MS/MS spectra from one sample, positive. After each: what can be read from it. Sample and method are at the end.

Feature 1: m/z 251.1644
1) [79.0545, 3] "C6H7+"
2) [93.0700, 4] "C7H9+"
3) [95.0493, 3] "C6H7O+"
4) [95.0857, 3] "C7H11+"
5) [107.0493, 4] "C7H7O+"
6) [107.0856, 5] "C8H11+"
7) [121.0650, 7] "C8H9O+"
8) [131.0858, 3] "C10H11+"
9) [135.0806, 5] "C9H11O+"
10) [139.0392, 12] "C7H7O3+"
11) [159.1172, 3] "C12H15+ loss of C3H8O3"
12) [173.1329, 5] "C13H17+ loss of C2H6O3"
13) [177.1277, 57] "C12H17O+ loss of C3H6O2"
14) [191.1433, 21] "C13H19O+ loss of C2H4O2"
15) [195.1019, 60] "C11H15O3+ loss of C4H8"
16) [219.1385, 13] "C14H19O2+ loss of CH4O"
17) [233.1541, 3] "C15H21O2+ loss of H2O"
18) [251.1650, 100] "C15H23O3+ precursor"
Interpretation: Ion formula C15H23O3+; adduct and structure open. Observed at 9.7 min.

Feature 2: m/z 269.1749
1) [79.0545, 13] "C6H7+"
2) [81.0337, 15] "C5H5O+"
3) [95.0492, 35] "C6H7O+"
4) [99.0442, 16] "C5H7O2+"
5) [99.0806, 28] "C6H11O+"
6) [107.0493, 15] "C7H7O+"
7) [109.1013, 22] "C8H13+"
8) [111.0442, 19] "C6H7O2+"
9) [123.0442, 100] "C7H7O2+"
10) [127.1119, 27] "C8H15O+"
11) [137.0599, 58] "C8H9O2+"
12) [141.1275, 24] "C9H17O+"
13) [177.1277, 27] "C12H17O+ loss of C3H8O3"
14) [191.1433, 32] "C13H19O+ loss of C2H6O3"
15) [195.1384, 14] "C12H19O2+ loss of C3H6O2"
16) [219.1383, 33] "C14H19O2+ loss of CH6O2"
17) [237.1488, 41] "C14H21O3+ loss of CH4O"
18) [251.1640, 24] "C15H23O3+ loss of H2O"
Interpretation: Ion formula C15H25O4+; adduct and structure open. Observed at 9.7 min.

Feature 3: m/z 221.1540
1) [81.0338, 21] "C5H5O+"
2) [81.0702, 17] "C6H9+"
3) [91.0543, 16] "C7H7+"
4) [93.0700, 21] "C7H9+"
5) [95.0857, 18] "C7H11+"
6) [105.0700, 29] "C8H9+"
7) [119.0857, 38] "C9H11+"
8) [133.1013, 18] "C10H13+ loss of C4H8O2"
9) [137.0963, 33] "C9H13O+ loss of C5H8O"
10) [147.0807, 16] "C10H11O+ loss of C4H10O"
11) [161.0965, 16] "C11H13O+ loss of C3H8O"
12) [161.1327, 62] "C12H17+ loss of C2H4O2"
13) [175.1484, 20] "C13H19+ loss of CH2O2"
14) [177.1276, 24] "C12H17O+ loss of C2H4O"
15) [185.1327, 18] "C14H17+ loss of 2 H2O"
16) [193.1590, 26] "C13H21O+ loss of CO"
17) [203.1434, 29] "C14H19O+ loss of H2O"
18) [221.1539, 100] "C14H21O2+ precursor"
Interpretation: Ion formula C14H21O2+; adduct and structure open. Observed at 9.9 min.

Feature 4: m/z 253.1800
1) [85.1014, 7] "C6H13+"
2) [95.0856, 9] "C7H11+"
3) [99.0806, 13] "C6H11O+"
4) [109.1013, 8] "C8H13+"
5) [113.0962, 9] "C7H13O+"
6) [119.0857, 11] "C9H11+"
7) [123.0806, 8] "C8H11O+"
8) [125.0599, 9] "C7H9O2+"
9) [133.1013, 6] "C10H13+"
10) [137.0963, 8] "C9H13O+"
11) [161.1327, 7] "C12H17+ loss of C3H8O3"
12) [175.1484, 10] "C13H19+ loss of C2H6O3"
13) [177.1276, 29] "C12H17O+ loss of C3H8O2"
14) [179.1432, 13] "C12H19O+ loss of C3H6O2"
15) [193.1590, 25] "C13H21O+ loss of C2H4O2"
16) [203.1433, 9] "C14H19O+ loss of CH6O2"
17) [221.1540, 100] "C14H21O2+ loss of CH4O"
18) [253.1803, 10] "C15H25O3+ precursor"
Interpretation: Likely formula C15H24O3 ([M+H]+, ion C15H25O3+). Likely class: Fatty Acyls. Observed at 9.9 min.

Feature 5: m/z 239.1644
1) [81.0701, 35] "C6H9+"
2) [95.0856, 60] "C7H11+"
3) [99.0805, 33] "C6H11O+"
4) [105.0334, 24] "C7H5O+"
5) [105.0700, 27] "C8H9+"
6) [109.1014, 43] "C8H13+"
7) [119.0857, 45] "C9H11+"
8) [123.0806, 58] "C8H11O+"
9) [133.1013, 31] "C10H13+"
10) [137.0962, 55] "C9H13O+"
11) [147.1171, 33] "C11H15+ loss of C3H8O3"
12) [161.1330, 28] "C12H17+ loss of C2H6O3"
13) [177.1277, 60] "C12H17O+ loss of C2H6O2"
14) [193.1588, 65] "C13H21O+ loss of CH2O2"
15) [195.1381, 32] "C12H19O2+ loss of C2H4O"
16) [207.1384, 47] "C13H19O2+ loss of CH4O"
17) [221.1539, 100] "C14H21O2+ loss of H2O"
18) [239.1646, 86] "C14H23O3+ precursor"
Interpretation: Ion formula C14H23O3+; adduct and structure open. Observed at 9.9 min.

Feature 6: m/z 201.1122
1) [83.0494, 23] "C5H7O+"
2) [95.0856, 3]
3) [97.0649, 13] "C6H9O+"
4) [111.0442, 100] "C6H7O2+ loss of C4H10O2"
5) [115.0755, 49] "C6H11O2+ loss of C4H6O2"
6) [129.0547, 57] "C6H9O3+ loss of C4H8O"
7) [141.0911, 3]
8) [143.0704, 19] "C7H11O3+ loss of C3H6O"
9) [161.0810, 12] "C7H13O4+ loss of C3H4"
10) [169.0862, 5] "C9H13O3+ loss of CH4O"
11) [201.1121, 45] "C10H17O4+ precursor"
Interpretation: Ion formula C10H17O4+; adduct and structure open. May be an in-source fragment. Observed at 10.0 min.

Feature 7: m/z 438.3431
1) [83.0858, 6] "C6H11+"
2) [87.0443, 5] "C4H7O2+"
3) [89.0599, 12] "C4H9O2+"
4) [95.0857, 3]
5) [97.1014, 8] "C7H13+"
6) [111.1170, 5] "C8H15+"
7) [117.0548, 100] "C5H9O3+"
8) [133.0862, 7] "C6H13O3+"
9) [161.0813, 4]
10) [163.0968, 7] "C7H15O4+"
11) [177.1641, 3]
12) [195.1231, 8] "C8H19O5+"
13) [195.1745, 3]
14) [211.1697, 9] "C13H23O2+"
15) [223.1181, 35] "C9H19O6+"
16) [239.2009, 6] "C15H27O2+"
Interpretation: Likely formula C22H44O7 ([M+NH4]+, ion C22H48NO7+). Observed at 10.1 min.

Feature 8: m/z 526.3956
1) [83.0857, 18] "C6H11+"
2) [87.0443, 22] "C4H7O2+"
3) [89.0599, 99] "C4H9O2+"
4) [95.0856, 17] "C7H11+"
5) [97.1014, 18] "C7H13+"
6) [113.0599, 16] "C6H9O2+"
7) [117.0548, 100] "C5H9O3+"
8) [133.0861, 63] "C6H13O3+"
9) [177.1123, 20] "C8H17O4+"
10) [177.1277, 49] "C12H17O+"
11) [177.1639, 30] "C13H21+"
12) [185.0811, 44] "C9H13O4+"
13) [195.1747, 22] "C13H23O+"
14) [207.1018, 17] "C12H15O3+"
15) [227.2010, 14] "C14H27O2+"
16) [239.2009, 44] "C15H27O2+"
17) [263.1644, 24] "C16H23O3+"
18) [283.1753, 23] "C12H27O7+"
Interpretation: Likely formula C26H52O9 ([M+NH4]+, ion C26H56NO9+). Observed at 10.2 min.

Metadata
Source given for the study: environmental samples
Acquired on: Q Exactive
Extract: solid-phase extraction (PPL)
Material: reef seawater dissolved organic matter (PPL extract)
Setting: coral reef, Moorea
Dataset: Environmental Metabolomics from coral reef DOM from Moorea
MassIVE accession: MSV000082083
